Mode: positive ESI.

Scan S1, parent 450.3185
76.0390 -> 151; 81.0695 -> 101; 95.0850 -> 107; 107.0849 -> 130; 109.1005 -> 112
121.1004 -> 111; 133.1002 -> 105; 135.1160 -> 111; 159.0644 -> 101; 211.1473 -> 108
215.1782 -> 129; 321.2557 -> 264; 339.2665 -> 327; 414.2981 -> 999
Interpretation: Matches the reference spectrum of Glycoursodeoxycholic acid. Formula C26H43NO5, ion [M+H]+, structure C(CC(=O)NCC(=O)O)C(C)C1CCC2C3C(O)CC4CC(O)CCC4(C)C3CCC12C. The spectrum does not separate it from glycodeoxycholic acid (CC(CCC(=O)NCC(=O)O)C1CCC2C3CCC4CC(O)CCC4(C)C3CC(O)C12C). (Lipids and lipid-like molecules > Steroids and steroid derivatives). It comes off at 8.9 min.
Peak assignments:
  414.2981: C26H40NO3+
  339.2665: C24H35O+
  321.2557: C24H33+
  215.1782: C16H23+
  211.1473: C16H19+
  135.1160: C10H15+
  133.1002: C10H13+
  121.1004: C9H13+
  109.1005: C8H13+
  107.0849: C8H11+
  95.0850: C7H11+
  81.0695: C6H9+
  76.0390: C2H6NO2+

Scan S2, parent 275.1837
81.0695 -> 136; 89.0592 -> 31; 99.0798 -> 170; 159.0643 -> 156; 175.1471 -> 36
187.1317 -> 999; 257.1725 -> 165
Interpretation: C14H27O5+; most likely C14H26O5 as [M+H]+. No structure assigned. It comes off at 8.9 min.
Peak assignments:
  257.1725: C14H25O4+
  187.1317: C10H19O3+
  159.0643: C7H11O4+
  99.0798: C6H11O+
  81.0695: C6H9+
Candidates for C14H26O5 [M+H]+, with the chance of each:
  CCC(CO)(COC(=O)C(C)C)COC(=O)C(C)C (0.36)
  [2-(butanoyloxymethyl)-2-(hydroxymethyl)butyl] butanoate, CCCC(=O)OCC(CC)(CO)COC(=O)CCC (0.17)
  none of these (0.47)

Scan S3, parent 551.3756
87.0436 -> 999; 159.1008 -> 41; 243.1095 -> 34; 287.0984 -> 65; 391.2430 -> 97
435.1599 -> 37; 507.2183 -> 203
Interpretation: No confident match or formula. It comes off at 9.0 min.

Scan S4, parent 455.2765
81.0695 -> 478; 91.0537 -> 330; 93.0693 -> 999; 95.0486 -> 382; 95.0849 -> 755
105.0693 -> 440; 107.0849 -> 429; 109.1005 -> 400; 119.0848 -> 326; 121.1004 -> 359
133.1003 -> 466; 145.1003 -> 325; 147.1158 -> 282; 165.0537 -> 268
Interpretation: The ion is C28H39O5+. It comes off at 9.0 min.
Peak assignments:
  165.0537: C9H9O3+
  147.1158: C11H15+
  145.1003: C11H13+
  133.1003: C10H13+
  121.1004: C9H13+
  119.0848: C9H11+
  109.1005: C8H13+
  107.0849: C8H11+
  105.0693: C8H9+
  95.0849: C7H11+
  95.0486: C6H7O+
  93.0693: C7H9+
  91.0537: C7H7+
  81.0695: C6H9+

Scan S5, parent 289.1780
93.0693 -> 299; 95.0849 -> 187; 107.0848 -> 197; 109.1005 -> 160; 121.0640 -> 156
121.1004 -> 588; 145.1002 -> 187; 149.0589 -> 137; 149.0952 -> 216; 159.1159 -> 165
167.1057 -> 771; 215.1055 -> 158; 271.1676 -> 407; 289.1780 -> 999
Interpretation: The ion is C18H25O3+. It comes off at 9.0 min.
Peak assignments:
  289.1780: C18H25O3+ precursor
  271.1676: C18H23O2+
  215.1055: C14H15O2+
  167.1057: C10H15O2+
  159.1159: C12H15+
  149.0952: C10H13O+
  149.0589: C9H9O2+
  145.1002: C11H13+
  121.1004: C9H13+
  121.0640: C8H9O+
  109.1005: C8H13+
  107.0848: C8H11+
  95.0849: C7H11+
  93.0693: C7H9+

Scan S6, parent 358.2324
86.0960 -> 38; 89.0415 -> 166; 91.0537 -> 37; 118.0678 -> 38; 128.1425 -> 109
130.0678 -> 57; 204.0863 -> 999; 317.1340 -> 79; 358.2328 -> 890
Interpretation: No annotation. It comes off at 9.0 min.

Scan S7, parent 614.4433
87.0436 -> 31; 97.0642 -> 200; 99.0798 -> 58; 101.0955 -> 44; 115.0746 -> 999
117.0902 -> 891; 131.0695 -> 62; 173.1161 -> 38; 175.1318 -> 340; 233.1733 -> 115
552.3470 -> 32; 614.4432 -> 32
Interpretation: C30H64NO11+; most likely C30H60O11 as [M+NH4]+. No structure assigned. Class: Organooxygen compounds. It comes off at 9.0 min.
Peak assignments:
  614.4432: C30H64NO11+ precursor
  233.1733: C12H25O4+
  175.1318: C9H19O3+
  131.0695: C6H11O3+
  117.0902: C6H13O2+
  115.0746: C6H11O2+
  101.0955: C6H13O+
  99.0798: C6H11O+
  97.0642: C6H9O+
Candidates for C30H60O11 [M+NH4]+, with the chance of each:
  CC(O)COC(C)COC(C)COC(C)COC(C)COC(C)COC(C)COC(C)COC(C)COCC1CO1 (in silico) (0.14)
  CC(CO)OCC(C)OCC(C)OCC(C)OCC(C)OCC(C)OCC(C)OCC(C)OCC(C)OCC1CO1 (in silico) (0.03)
  none of these (0.83)

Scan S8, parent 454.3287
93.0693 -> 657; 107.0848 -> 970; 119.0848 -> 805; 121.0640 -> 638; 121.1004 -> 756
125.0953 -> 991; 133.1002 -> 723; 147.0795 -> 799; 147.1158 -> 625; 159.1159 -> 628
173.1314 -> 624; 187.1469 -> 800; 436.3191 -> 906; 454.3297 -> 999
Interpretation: The ion is C29H44NO3+. It comes off at 9.1 min.
Peak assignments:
  454.3297: C29H44NO3+ precursor
  436.3191: C29H42NO2+
  187.1469: C14H19+
  173.1314: C13H17+
  159.1159: C12H15+
  147.1158: C11H15+
  147.0795: C10H11O+
  133.1002: C10H13+
  125.0953: C8H13O+
  121.1004: C9H13+
  121.0640: C8H9O+
  119.0848: C9H11+
  107.0848: C8H11+
  93.0693: C7H9+

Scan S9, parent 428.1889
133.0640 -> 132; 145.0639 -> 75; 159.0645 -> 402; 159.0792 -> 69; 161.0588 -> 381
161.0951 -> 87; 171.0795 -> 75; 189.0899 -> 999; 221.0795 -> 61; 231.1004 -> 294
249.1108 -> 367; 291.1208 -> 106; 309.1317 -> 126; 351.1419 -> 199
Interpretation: C20H30NO9+; most likely C20H26O9 as [M+NH4]+. No structure assigned. It comes off at 9.1 min.
Peak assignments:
  351.1419: C18H23O7+
  309.1317: C16H21O6+
  291.1208: C16H19O5+
  249.1108: C14H17O4+
  231.1004: C14H15O3+
  221.0795: C12H13O4+
  189.0899: C12H13O2+
  171.0795: C12H11O+
  161.0951: C11H13O+
  161.0588: C10H9O2+
  159.0792: C11H11O+
  159.0645: C7H11O4+
  145.0639: C10H9O+
  133.0640: C9H9O+

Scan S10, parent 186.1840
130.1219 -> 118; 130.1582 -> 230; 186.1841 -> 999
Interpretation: C11H24NO+; most likely C11H23NO as [M+H]+. No structure assigned. Class: Carboxylic acids and derivatives. It comes off at 9.1 min.
Peak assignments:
  186.1841: C11H24NO+ precursor
  130.1582: C8H20N+
  130.1219: C7H16NO+
Candidates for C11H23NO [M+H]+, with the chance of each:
  N,N-dibutylpropanamide, CCCCN(CCCC)C(=O)CC (0.39)
  none of these (0.61)

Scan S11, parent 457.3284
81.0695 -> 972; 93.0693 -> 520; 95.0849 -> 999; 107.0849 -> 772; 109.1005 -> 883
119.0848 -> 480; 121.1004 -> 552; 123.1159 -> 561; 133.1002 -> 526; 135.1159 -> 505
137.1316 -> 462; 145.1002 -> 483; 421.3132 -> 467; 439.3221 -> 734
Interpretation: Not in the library, but it fragments like Ergosterol peroxide (CC(C)C(C)C=CC(C)C1CCC2C1(C)CCC1C23C=CC2(CC(O)CCC12C)OO3) offset by +27.9949 = +CO. 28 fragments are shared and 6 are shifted. Likely C29H44O4, observed as [M+H]+. The scaffold is a hypothesis. It comes off at 9.1 min.
Peak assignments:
  145.1002: C11H13+
  137.1316: C10H17+
  135.1159: C10H15+
  133.1002: C10H13+
  123.1159: C9H15+
  121.1004: C9H13+
  119.0848: C9H11+
  109.1005: C8H13+
  107.0849: C8H11+
  95.0849: C7H11+
  93.0693: C7H9+
  81.0695: C6H9+

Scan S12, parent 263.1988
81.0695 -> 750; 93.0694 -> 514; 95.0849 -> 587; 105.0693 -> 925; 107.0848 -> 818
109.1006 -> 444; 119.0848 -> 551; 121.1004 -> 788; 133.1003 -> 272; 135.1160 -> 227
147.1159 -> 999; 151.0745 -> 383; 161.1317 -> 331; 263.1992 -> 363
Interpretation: The ion is C17H27O2+. It comes off at 9.1 min.
Peak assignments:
  263.1992: C17H27O2+ precursor
  161.1317: C12H17+
  151.0745: C9H11O2+
  147.1159: C11H15+
  135.1160: C10H15+
  133.1003: C10H13+
  121.1004: C9H13+
  119.0848: C9H11+
  109.1006: C8H13+
  107.0848: C8H11+
  105.0693: C8H9+
  95.0849: C7H11+
  93.0694: C7H9+
  81.0695: C6H9+

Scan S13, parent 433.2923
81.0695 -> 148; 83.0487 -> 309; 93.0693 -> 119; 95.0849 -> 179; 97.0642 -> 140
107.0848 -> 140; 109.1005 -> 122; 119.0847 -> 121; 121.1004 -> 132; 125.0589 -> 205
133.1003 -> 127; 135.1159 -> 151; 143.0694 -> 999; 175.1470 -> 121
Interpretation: The ion is C26H41O5+. It comes off at 9.1 min.
Peak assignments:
  175.1470: C13H19+
  143.0694: C7H11O3+
  135.1159: C10H15+
  133.1003: C10H13+
  125.0589: C7H9O2+
  121.1004: C9H13+
  119.0847: C9H11+
  109.1005: C8H13+
  107.0848: C8H11+
  97.0642: C6H9O+
  95.0849: C7H11+
  93.0693: C7H9+
  83.0487: C5H7O+
  81.0695: C6H9+

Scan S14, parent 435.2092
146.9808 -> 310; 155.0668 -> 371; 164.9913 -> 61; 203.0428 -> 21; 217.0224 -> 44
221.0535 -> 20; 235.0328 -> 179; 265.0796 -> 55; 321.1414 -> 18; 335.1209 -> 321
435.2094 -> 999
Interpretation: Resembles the [M+Na]+ spectrum of a known compound (CCCCOCCOP(=O)(OCCOCCCC)OCCOCCC(C)O, m/z 437.2275); the precursor differs by -H2. 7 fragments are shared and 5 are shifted. Likely C18H37O8P, observed as [M+Na]+. Likely change: two fewer hydrogens (one more ring or double bond). It comes off at 9.1 min.
Peak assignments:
  435.2094: C18H37NaO8P+ precursor
  335.1209: C12H25NaO7P+
  321.1414: C12H27NaO6P+
  235.0328: C6H13NaO6P+
  221.0535: C6H15NaO5P+
  217.0224: C6H11NaO5P+
  203.0428: C6H13NaO4P+
  164.9913: C2H7NaO5P+
  155.0668: C6H12NaO3+
  146.9808: C2H5NaO4P+

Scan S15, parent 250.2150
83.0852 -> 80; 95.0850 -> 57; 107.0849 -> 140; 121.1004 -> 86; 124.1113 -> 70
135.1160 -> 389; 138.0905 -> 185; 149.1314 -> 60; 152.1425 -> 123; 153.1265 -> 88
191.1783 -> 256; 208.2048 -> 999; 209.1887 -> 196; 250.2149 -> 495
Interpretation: The ion is C16H28NO+. It comes off at 9.2 min.
Peak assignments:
  250.2149: C16H28NO+ precursor
  209.1887: C14H25O+
  208.2048: C14H26N+
  191.1783: C14H23+
  153.1265: C10H17O+
  152.1425: C10H18N+
  149.1314: C11H17+
  138.0905: C8H12NO+
  135.1160: C10H15+
  124.1113: C8H14N+
  121.1004: C9H13+
  107.0849: C8H11+
  95.0850: C7H11+
  83.0852: C6H11+

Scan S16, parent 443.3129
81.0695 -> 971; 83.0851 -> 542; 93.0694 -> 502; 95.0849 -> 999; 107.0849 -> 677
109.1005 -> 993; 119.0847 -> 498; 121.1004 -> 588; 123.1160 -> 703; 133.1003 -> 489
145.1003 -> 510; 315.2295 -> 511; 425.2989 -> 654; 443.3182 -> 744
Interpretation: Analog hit: Bufalin | CC12CCC(O)CC1CCC1C2CCC2(C)C(c3ccc(=O)oc3)CCC12O | [M+H]+ | delta +56.0626 | +C4H8. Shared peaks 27, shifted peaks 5. Formula C28H42O4, [M+H]+. The link is tentative. It comes off at 9.2 min.
Peak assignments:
  145.1003: C11H13+
  133.1003: C10H13+
  123.1160: C9H15+
  121.1004: C9H13+
  119.0847: C9H11+
  109.1005: C8H13+
  107.0849: C8H11+
  95.0849: C7H11+
  93.0694: C7H9+
  83.0851: C6H11+
  81.0695: C6H9+

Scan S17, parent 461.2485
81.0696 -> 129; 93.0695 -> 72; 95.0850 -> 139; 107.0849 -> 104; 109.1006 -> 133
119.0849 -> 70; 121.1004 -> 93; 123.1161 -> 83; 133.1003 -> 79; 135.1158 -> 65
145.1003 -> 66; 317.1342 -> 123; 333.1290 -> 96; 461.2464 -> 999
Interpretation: C24H38NaO7+; most likely C24H38O7 as [M+Na]+. No structure assigned. It comes off at 9.2 min.
Peak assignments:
  461.2464: C24H38NaO7+ precursor
  333.1290: C16H22NaO6+
  317.1342: C16H22NaO5+
  145.1003: C11H13+
  135.1158: C10H15+
  133.1003: C10H13+
  123.1161: C9H15+
  121.1004: C9H13+
  119.0849: C9H11+
  109.1006: C8H13+
  107.0849: C8H11+
  95.0850: C7H11+
  93.0695: C7H9+
  81.0696: C6H9+

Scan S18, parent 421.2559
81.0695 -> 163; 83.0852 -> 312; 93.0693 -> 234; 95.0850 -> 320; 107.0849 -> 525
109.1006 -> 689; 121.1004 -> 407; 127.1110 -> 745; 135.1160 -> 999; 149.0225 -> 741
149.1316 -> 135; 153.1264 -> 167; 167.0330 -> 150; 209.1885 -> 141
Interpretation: The ion is C24H37O6+. It comes off at 9.2 min.
Peak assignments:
  209.1885: C14H25O+
  167.0330: C8H7O4+
  153.1264: C10H17O+
  149.1316: C11H17+
  149.0225: C8H5O3+
  135.1160: C10H15+
  127.1110: C8H15O+
  121.1004: C9H13+
  109.1006: C8H13+
  107.0849: C8H11+
  95.0850: C7H11+
  93.0693: C7H9+
  83.0852: C6H11+
  81.0695: C6H9+

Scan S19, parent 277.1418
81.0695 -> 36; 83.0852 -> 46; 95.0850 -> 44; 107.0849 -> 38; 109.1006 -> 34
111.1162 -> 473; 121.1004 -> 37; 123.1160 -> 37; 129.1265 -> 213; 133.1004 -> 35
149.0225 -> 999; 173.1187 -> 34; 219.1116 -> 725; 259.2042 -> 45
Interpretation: The ion is C16H21O4+. It comes off at 9.2 min.
Peak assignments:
  149.0225: C8H5O3+
  129.1265: C8H17O+
  111.1162: C8H15+
  95.0850: C7H11+
  83.0852: C6H11+
Candidates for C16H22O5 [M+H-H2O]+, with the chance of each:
  Mono(2-ethyl-5-hydroxyhexyl)phthalate, CCC(CCC(C)O)COC(=O)c1ccccc1C(=O)O (0.18)
  none of these (0.82)

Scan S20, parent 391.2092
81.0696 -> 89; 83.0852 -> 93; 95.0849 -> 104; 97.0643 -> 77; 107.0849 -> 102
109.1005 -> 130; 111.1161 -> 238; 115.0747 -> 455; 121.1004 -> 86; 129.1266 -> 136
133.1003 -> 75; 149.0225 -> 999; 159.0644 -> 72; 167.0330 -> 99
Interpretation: The ion is C22H31O6+. It comes off at 9.2 min.
Peak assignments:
  167.0330: C8H7O4+
  159.0644: C7H11O4+
  149.0225: C8H5O3+
  133.1003: C10H13+
  129.1266: C8H17O+
  121.1004: C9H13+
  115.0747: C6H11O2+
  111.1161: C8H15+
  109.1005: C8H13+
  107.0849: C8H11+
  97.0643: C6H9O+
  95.0849: C7H11+
  83.0852: C6H11+
  81.0696: C6H9+

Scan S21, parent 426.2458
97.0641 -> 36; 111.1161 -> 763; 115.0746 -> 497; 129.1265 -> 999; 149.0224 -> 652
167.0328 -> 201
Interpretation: The ion is C22H36NO7+. It comes off at 9.2 min.
Peak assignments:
  167.0328: C8H7O4+
  149.0224: C8H5O3+
  129.1265: C8H17O+
  115.0746: C6H11O2+
  111.1161: C8H15+

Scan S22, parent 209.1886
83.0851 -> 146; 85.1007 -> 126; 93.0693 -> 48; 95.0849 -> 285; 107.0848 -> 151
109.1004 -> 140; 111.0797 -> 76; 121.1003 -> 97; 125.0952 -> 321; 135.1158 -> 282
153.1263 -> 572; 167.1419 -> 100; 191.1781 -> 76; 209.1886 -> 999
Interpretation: The ion is C14H25O+. It comes off at 9.2 min.
Peak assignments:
  209.1886: C14H25O+ precursor
  191.1781: C14H23+
  167.1419: C11H19O+
  153.1263: C10H17O+
  135.1158: C10H15+
  125.0952: C8H13O+
  121.1003: C9H13+
  111.0797: C7H11O+
  109.1004: C8H13+
  107.0848: C8H11+
  95.0849: C7H11+
  93.0693: C7H9+
  85.1007: C6H13+
  83.0851: C6H11+

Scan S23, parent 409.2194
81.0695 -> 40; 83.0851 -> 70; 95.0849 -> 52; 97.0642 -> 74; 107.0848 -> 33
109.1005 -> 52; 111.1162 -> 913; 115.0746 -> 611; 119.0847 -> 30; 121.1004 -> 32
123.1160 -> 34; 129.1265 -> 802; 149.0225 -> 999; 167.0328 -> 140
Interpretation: The ion is C22H33O7+. It comes off at 9.2 min.
Peak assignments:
  167.0328: C8H7O4+
  149.0225: C8H5O3+
  129.1265: C8H17O+
  115.0746: C6H11O2+
  111.1162: C8H15+
  109.1005: C8H13+
  97.0642: C6H9O+
  95.0849: C7H11+
  83.0851: C6H11+

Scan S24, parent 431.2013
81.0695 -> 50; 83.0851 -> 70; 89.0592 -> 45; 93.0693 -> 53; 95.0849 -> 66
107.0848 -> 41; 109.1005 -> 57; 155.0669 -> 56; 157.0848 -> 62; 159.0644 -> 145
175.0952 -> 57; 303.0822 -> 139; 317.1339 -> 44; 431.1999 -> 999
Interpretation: C22H32NaO7+; most likely C22H32O7 as [M+Na]+. No structure assigned. It comes off at 9.2 min.
Peak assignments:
  431.1999: C22H32NaO7+ precursor
  317.1339: C16H22NaO5+
  303.0822: C14H16NaO6+
  175.0952: C8H15O4+
  159.0644: C7H11O4+
  157.0848: C8H13O3+
  155.0669: C6H12NaO3+
  109.1005: C8H13+
  107.0848: C8H11+
  95.0849: C7H11+
  93.0693: C7H9+
  89.0592: C4H9O2+
  83.0851: C6H11+
  81.0695: C6H9+

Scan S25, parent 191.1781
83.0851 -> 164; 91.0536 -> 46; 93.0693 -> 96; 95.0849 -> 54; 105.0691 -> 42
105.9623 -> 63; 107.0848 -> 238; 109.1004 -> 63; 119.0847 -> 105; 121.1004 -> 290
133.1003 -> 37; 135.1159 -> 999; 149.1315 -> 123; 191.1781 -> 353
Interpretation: The ion is C14H23+. It comes off at 9.2 min.
Peak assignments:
  191.1781: C14H23+ precursor
  149.1315: C11H17+
  135.1159: C10H15+
  121.1004: C9H13+
  119.0847: C9H11+
  109.1004: C8H13+
  107.0848: C8H11+
  105.0691: C8H9+
  95.0849: C7H11+
  93.0693: C7H9+
  91.0536: C7H7+
  83.0851: C6H11+

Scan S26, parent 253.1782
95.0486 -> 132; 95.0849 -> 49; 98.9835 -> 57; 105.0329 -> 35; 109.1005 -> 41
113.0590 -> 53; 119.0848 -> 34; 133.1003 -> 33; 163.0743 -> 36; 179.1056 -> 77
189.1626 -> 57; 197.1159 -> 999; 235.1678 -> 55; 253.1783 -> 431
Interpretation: C15H25O3+; most likely C15H24O3 as [M+H]+. No structure assigned. It comes off at 9.3 min.
Peak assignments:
  253.1783: C15H25O3+ precursor
  235.1678: C15H23O2+
  197.1159: C11H17O3+
  189.1626: C14H21+
  179.1056: C11H15O2+
  113.0590: C6H9O2+
  109.1005: C8H13+
  95.0849: C7H11+
  95.0486: C6H7O+

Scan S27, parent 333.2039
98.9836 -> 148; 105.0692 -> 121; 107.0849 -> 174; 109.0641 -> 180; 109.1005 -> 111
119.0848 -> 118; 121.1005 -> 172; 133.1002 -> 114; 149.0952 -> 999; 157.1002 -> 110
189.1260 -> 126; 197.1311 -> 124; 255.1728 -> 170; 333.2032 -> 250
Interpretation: The ion is C20H29O4+. It comes off at 9.3 min.
Peak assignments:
  333.2032: C20H29O4+ precursor
  255.1728: C18H23O+
  197.1311: C15H17+
  189.1260: C13H17O+
  157.1002: C12H13+
  149.0952: C10H13O+
  133.1002: C10H13+
  121.1005: C9H13+
  119.0848: C9H11+
  109.1005: C8H13+
  109.0641: C7H9O+
  107.0849: C8H11+
  105.0692: C8H9+

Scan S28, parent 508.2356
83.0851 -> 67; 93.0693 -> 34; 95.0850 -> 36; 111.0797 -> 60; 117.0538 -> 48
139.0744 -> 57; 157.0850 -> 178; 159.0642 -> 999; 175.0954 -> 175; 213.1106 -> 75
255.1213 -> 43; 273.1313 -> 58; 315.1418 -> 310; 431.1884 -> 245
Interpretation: C22H38NO12+; most likely C22H34O12 as [M+NH4]+. No structure assigned. Class: Carboxylic acids and derivatives. It comes off at 9.3 min.
Peak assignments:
  431.1884: C20H31O10+
  315.1418: C15H23O7+
  273.1313: C13H21O6+
  255.1213: C13H19O5+
  213.1106: C11H17O4+
  175.0954: C8H15O4+
  159.0642: C7H11O4+
  157.0850: C8H13O3+
  139.0744: C8H11O2+
  117.0538: C5H9O3+
  111.0797: C7H11O+
  83.0851: C6H11+

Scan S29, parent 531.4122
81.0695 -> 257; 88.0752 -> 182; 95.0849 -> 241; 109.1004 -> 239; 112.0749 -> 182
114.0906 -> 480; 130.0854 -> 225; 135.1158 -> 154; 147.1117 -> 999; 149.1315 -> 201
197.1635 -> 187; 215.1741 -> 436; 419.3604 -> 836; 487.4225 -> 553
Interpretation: The ion is C32H55N2O4+. Class: Prenol lipids. It comes off at 9.3 min.
Peak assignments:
  487.4225: C31H55N2O2+
  419.3604: C26H47N2O2+
  215.1741: C11H23N2O2+
  197.1635: C11H21N2O+
  149.1315: C11H17+
  147.1117: C6H15N2O2+
  135.1158: C10H15+
  130.0854: C6H12NO2+
  114.0906: C6H12NO+
  112.0749: C6H10NO+
  109.1004: C8H13+
  95.0849: C7H11+
  88.0752: C4H10NO+
  81.0695: C6H9+

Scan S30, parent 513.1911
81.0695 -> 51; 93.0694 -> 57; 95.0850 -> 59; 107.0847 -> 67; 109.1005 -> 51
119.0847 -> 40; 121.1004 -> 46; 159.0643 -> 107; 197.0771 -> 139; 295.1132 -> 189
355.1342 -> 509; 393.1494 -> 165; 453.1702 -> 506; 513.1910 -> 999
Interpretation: C22H34NaO12+; most likely C22H34O12 as [M+Na]+. No structure assigned. Class: Carboxylic acids and derivatives. It comes off at 9.3 min.
Peak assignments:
  513.1910: C22H34NaO12+ precursor
  453.1702: C20H30NaO10+
  393.1494: C18H26NaO8+
  355.1342: C15H24NaO8+
  295.1132: C13H20NaO6+
  197.0771: C8H14NaO4+
  159.0643: C7H11O4+
  121.1004: C9H13+
  119.0847: C9H11+
  109.1005: C8H13+
  107.0847: C8H11+
  95.0850: C7H11+
  93.0694: C7H9+
  81.0695: C6H9+

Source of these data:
Source given for the study: environmental samples
Instrument: Q Exactive
Time: time point A
Setting: BEAST 2018 mesocosm experiment
Material: sea spray aerosol
Bloom: 2
Data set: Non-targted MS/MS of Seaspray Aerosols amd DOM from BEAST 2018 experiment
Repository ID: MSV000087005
